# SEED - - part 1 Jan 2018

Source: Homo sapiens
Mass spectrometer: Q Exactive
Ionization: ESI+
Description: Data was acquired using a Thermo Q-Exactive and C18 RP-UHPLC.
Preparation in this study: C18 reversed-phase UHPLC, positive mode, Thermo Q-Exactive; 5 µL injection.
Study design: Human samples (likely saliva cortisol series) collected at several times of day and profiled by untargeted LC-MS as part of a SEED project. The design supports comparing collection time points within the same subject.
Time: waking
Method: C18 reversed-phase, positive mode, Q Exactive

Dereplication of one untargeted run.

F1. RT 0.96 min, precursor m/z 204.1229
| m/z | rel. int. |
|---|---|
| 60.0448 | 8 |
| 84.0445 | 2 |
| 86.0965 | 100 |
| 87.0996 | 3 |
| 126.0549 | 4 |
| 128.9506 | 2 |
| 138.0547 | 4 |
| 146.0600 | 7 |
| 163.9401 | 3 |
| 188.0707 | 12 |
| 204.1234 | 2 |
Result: Ion formula C9H18NO4+; adduct and structure open. Likely class: Carboxylic acids and derivatives.
Peak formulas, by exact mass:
- 60.0448 C2H6NO+
- 86.0965 C5H12N+
- 204.1234 C9H18NO4+ precursor

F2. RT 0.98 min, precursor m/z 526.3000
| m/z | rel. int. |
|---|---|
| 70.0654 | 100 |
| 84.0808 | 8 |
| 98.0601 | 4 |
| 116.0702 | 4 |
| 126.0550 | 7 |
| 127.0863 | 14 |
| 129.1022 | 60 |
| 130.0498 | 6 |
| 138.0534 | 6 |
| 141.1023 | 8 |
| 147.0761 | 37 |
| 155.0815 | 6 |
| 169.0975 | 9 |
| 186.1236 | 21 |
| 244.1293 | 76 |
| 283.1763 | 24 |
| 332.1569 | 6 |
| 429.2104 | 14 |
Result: Ion C23H40N7O7+, likely [M+H]+ of C23H39N7O7; structure open. Likely class: Polypeptides.
Peak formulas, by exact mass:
- 70.0654 C4H8N+
- 84.0808 C5H10N+
- 98.0601 C5H8NO+
- 116.0702 C5H10NO2+
- 126.0550 C6H8NO2+
- 127.0863 C6H11N2O+
- 129.1022 C6H13N2O+
- 130.0498 C5H8NO3+
- 141.1023 C7H13N2O+
- 147.0761 C5H11N2O3+
- 155.0815 C7H11N2O2+
- 169.0975 C8H13N2O2+
- 186.1236 C8H16N3O2+
- 244.1293 C10H18N3O4+
- 283.1763 C13H23N4O3+
- 332.1569 C12H22N5O6+
- 429.2104 C17H29N6O7+
Ranked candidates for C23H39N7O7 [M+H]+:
- NCCCCC(NC(=O)CNC(=O)C1CCCN1)C(=O)N1CCCC1C(=O)NC(CCC(N)=O)C(=O)O (in silico) 17%
- NCCCCC(NC(=O)C1CCCN1C(=O)CN)C(=O)N1CCCC1C(=O)NC(CCC(N)=O)C(=O)O (in silico) 3%
- other 80%

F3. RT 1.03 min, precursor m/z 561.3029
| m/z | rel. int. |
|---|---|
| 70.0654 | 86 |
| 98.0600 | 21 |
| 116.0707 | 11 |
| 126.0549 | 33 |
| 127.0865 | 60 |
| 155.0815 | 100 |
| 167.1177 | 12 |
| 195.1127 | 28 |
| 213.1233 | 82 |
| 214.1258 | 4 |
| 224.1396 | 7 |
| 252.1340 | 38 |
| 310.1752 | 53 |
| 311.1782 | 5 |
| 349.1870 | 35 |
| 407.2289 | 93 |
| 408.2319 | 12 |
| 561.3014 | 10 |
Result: Ion C27H41N6O7+, likely [M+H]+ of C27H40N6O7; structure open. Likely class: Polypeptides.
Peak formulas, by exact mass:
- 70.0654 C4H8N+
- 98.0600 C5H8NO+
- 116.0707 C5H10NO2+
- 126.0549 C6H8NO2+
- 127.0865 C6H11N2O+
- 155.0815 C7H11N2O2+
- 167.1177 C9H15N2O+
- 195.1127 C10H15N2O2+
- 213.1233 C10H17N2O3+
- 224.1396 C11H18N3O2+
- 252.1340 C12H18N3O3+
- 310.1752 C15H24N3O4+
- 349.1870 C17H25N4O4+
- 407.2289 C20H31N4O5+
- 561.3014 C27H41N6O7+ precursor
Ranked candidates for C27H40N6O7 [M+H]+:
- NCC(=O)N1CCCC1C(=O)N1CCCC1C(=O)N1CCCC1C(=O)N1CCCC1C(=O)N1CCCC1C(=O)O 47%
- O=C(NCC(=O)N1CCCC1C(=O)N1CCCC1C(=O)N1CCCC1C(=O)N1CCCC1C(=O)O)C1CCCN1 (in silico) 3%
- other 50%
